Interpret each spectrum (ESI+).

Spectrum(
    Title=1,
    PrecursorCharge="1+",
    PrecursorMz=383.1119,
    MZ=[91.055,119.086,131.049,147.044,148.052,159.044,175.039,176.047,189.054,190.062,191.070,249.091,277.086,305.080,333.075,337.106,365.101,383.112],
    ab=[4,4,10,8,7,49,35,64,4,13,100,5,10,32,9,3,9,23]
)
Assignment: The ion is C21H19O7+. tR 4.1 min.

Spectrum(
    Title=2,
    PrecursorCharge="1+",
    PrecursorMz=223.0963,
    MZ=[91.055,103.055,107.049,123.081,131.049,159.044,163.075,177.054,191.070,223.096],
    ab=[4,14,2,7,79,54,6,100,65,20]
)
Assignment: Fragment formulas: 191.070 C11H11O3+, 177.054 C10H9O3+, 131.049 C9H7O+. Ion C12H15O4+, likely [M+H]+ of C12H14O4; structure open. tR 4.0 min.
Structure candidates for C12H14O4 [M+H]+, most likely first: dimethyl 2-benzylpropanedioate, COC(=O)C(Cc1ccccc1)C(=O)OC 0.06; dimethyl 3,3a,6,6a-tetrahydropentalene-1,4-dicarboxylate, COC(=O)C1=CCC2C(C(=O)OC)=CCC12 0.04; something else 0.90

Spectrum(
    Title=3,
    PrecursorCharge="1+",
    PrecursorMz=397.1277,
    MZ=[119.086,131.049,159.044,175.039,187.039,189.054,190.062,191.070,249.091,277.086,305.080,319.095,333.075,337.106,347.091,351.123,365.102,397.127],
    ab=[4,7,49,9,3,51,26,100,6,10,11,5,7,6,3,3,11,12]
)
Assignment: Main product ions: 191.070 C11H11O3+, 189.054 C11H9O3+, 159.044 C10H7O2+. The ion is C22H21O7+. tR 4.0 min.

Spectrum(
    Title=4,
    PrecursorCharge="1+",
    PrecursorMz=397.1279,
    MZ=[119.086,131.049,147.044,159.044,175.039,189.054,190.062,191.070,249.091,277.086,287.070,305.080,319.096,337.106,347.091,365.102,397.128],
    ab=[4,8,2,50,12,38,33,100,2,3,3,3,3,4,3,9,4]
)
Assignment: The ion is C22H21O7+. tR 4.1 min.

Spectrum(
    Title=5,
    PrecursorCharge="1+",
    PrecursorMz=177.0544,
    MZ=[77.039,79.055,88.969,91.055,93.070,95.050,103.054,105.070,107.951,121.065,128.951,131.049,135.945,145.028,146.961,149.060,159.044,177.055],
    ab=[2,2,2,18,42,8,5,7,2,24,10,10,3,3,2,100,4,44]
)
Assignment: Assigned ions: 149.060 C9H9O2+, 131.049 C9H7O+, 121.065 C8H9O+, 95.050 C6H7O+, 93.070 C7H9+, 91.055 C7H7+. The ion is C10H9O3+. tR 4.2 min.

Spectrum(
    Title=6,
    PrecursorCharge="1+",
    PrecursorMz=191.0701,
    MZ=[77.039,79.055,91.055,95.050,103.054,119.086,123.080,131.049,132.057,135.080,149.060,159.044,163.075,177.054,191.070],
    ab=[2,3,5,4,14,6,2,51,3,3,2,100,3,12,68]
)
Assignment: Assigned ions: 159.044 C10H7O2+, 131.049 C9H7O+, 103.054 C8H7+. The ion is C11H11O3+. tR 4.0 min.

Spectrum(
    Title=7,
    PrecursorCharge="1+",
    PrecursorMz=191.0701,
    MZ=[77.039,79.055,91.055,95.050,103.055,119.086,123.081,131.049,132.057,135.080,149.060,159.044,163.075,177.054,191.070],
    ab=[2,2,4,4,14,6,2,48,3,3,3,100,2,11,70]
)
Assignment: The ion is C11H11O3+. tR 4.2 min.

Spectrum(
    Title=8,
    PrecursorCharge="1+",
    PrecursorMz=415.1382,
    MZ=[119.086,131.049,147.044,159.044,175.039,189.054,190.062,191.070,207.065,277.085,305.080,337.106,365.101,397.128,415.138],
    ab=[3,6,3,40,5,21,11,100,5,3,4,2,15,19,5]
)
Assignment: Assigned ions: 397.128 C22H21O7+, 365.101 C21H17O6+, 191.070 C11H11O3+, 189.054 C11H9O3+, 159.044 C10H7O2+, 131.049 C9H7O+. The ion is C22H23O8+. tR 4.1 min.

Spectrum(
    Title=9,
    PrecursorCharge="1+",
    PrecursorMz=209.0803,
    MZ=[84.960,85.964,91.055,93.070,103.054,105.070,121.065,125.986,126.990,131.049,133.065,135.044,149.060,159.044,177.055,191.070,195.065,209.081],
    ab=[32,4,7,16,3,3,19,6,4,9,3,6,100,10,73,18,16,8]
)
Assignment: Fragments: 177.055 C10H9O3+, 149.060 C9H9O2+, 121.065 C8H9O+. The ion is C11H13O4+. tR 4.2 min.

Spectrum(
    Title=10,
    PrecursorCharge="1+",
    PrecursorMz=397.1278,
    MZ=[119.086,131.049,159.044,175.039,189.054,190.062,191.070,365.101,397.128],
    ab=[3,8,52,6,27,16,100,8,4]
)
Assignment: Fragment formulas: 191.070 C11H11O3+, 159.044 C10H7O2+. The ion is C22H21O7+. tR 4.2 min.

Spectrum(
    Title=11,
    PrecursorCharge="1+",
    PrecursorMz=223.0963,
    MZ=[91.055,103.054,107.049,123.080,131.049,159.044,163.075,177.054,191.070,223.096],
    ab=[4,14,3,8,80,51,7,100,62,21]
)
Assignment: Fragment formulas: 191.070 C11H11O3+, 177.054 C10H9O3+, 131.049 C9H7O+. The ion is C12H15O4+. tR 4.1 min.

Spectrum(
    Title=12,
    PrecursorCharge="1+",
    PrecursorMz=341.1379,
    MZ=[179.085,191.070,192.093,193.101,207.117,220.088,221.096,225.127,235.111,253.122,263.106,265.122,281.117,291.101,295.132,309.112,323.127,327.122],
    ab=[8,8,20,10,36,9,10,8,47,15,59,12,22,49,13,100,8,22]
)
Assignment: The ion is C20H21O5+. tR 4.1 min.

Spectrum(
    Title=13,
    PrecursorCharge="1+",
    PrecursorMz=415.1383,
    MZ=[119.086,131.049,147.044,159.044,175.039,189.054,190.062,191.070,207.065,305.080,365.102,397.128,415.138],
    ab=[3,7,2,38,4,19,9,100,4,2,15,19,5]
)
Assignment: The ion is C22H23O8+. tR 4.2 min.

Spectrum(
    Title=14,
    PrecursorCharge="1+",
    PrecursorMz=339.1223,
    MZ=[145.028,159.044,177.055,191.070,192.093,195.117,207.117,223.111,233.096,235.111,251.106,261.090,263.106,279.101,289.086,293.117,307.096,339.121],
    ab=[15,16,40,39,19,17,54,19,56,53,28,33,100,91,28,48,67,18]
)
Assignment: The ion is C20H19O5+. tR 4.4 min.

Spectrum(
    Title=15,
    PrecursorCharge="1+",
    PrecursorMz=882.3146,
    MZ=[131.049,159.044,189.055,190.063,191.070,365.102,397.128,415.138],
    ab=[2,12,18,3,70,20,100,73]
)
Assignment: Unknown. tR 4.4 min.

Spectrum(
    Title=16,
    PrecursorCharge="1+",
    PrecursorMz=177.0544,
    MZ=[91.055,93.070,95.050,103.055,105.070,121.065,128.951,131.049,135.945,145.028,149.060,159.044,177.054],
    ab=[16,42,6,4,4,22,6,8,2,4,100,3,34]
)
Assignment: The ion is C10H9O3+. tR 4.0 min.

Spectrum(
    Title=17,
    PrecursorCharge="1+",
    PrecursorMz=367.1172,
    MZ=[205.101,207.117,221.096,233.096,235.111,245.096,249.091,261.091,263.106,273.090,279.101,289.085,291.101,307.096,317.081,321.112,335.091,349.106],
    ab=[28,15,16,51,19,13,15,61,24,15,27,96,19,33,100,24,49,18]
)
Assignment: The ion is C21H19O6+. tR 4.3 min.

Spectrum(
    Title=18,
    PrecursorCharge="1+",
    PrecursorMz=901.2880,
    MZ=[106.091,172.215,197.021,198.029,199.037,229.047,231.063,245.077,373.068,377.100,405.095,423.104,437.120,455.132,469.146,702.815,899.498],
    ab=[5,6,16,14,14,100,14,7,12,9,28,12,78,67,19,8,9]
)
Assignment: No annotation. tR 4.2 min.

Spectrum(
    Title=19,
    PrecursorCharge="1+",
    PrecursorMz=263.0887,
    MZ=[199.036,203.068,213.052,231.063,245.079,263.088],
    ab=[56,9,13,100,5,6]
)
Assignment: The ion is C12H16NaO5+. Another ion of the same compound would help confirm this. tR 4.2 min.

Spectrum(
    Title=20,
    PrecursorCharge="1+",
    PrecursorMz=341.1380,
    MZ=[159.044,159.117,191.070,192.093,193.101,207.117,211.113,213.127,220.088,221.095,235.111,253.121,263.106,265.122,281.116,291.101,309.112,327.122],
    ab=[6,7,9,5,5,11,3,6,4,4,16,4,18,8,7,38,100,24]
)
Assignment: The ion is C20H21O5+. tR 4.2 min.

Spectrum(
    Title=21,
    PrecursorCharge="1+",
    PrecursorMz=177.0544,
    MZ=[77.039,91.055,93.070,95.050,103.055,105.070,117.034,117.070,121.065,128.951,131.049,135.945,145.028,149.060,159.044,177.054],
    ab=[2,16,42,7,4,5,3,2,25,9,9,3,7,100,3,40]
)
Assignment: The ion is C10H9O3+. tR 4.1 min.

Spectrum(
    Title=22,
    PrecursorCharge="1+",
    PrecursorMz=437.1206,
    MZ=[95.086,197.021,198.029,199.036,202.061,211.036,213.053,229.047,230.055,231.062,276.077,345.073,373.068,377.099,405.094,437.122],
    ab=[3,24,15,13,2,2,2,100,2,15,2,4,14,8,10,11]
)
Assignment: Main product ions: 405.094 C21H18NaO7+, 377.099 C20H18NaO6+, 231.062 C11H12NaO4+, 229.047 C11H10NaO4+, 199.036 C10H8NaO3+, 197.021 C10H6NaO3+. Ion C22H22NaO8+, likely [M+Na]+ of C22H22O8; structure open. tR 4.2 min.

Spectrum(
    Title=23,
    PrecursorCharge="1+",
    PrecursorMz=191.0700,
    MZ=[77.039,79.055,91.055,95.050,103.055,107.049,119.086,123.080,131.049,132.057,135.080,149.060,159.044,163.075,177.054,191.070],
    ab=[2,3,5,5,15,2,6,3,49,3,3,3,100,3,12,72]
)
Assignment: Fragment formulas: 177.054 C10H9O3+, 159.044 C10H7O2+, 131.049 C9H7O+, 119.086 C9H11+, 103.055 C8H7+, 91.055 C7H7+. The ion is C11H11O3+. tR 4.1 min.

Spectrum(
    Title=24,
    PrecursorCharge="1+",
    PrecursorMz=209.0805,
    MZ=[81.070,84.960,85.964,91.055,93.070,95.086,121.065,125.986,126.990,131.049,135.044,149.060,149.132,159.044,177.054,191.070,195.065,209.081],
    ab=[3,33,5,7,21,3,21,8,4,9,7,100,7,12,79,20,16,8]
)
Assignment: The ion is C11H13O4+. tR 4.3 min.

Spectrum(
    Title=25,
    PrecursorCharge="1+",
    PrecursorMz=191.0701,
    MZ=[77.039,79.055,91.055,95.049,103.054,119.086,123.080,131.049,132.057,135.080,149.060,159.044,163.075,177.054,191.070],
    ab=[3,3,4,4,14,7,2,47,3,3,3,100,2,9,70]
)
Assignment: Fragments: 159.044 C10H7O2+, 131.049 C9H7O+. The ion is C11H11O3+. May be an in-source fragment. tR 4.3 min.

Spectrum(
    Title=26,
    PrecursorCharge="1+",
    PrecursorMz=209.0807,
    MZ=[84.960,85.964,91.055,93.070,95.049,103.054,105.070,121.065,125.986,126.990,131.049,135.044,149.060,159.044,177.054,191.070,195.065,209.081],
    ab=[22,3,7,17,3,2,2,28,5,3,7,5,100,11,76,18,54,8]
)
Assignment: The ion is C11H13O4+. tR 4.1 min.

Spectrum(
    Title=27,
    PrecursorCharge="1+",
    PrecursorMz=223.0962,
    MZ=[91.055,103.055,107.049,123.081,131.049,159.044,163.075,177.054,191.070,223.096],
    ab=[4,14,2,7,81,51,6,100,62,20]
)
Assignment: The ion is C12H15O4+. tR 4.2 min.

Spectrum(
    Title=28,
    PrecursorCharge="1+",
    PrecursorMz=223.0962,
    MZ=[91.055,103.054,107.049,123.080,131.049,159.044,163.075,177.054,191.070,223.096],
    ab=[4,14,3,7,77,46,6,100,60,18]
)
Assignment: Assigned ions: 191.070 C11H11O3+, 177.054 C10H9O3+, 159.044 C10H7O2+, 131.049 C9H7O+. The ion is C12H15O4+. tR 4.3 min.

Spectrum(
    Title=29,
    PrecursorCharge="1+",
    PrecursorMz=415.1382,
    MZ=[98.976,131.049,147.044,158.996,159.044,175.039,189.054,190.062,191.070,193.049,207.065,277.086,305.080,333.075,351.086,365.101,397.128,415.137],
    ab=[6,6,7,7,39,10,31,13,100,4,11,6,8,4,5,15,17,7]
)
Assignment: The ion is C22H23O8+. tR 4.0 min.

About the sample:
Source: Stachytarpheta cayennensis
Acquired on: Q Exactive
Preparation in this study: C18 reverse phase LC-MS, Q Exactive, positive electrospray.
Latitude and longitude as deposited: 21.59 N, 157.96 W
Method: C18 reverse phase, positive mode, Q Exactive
Material: plant
Extract: methanol-water (4:1)
Dataset: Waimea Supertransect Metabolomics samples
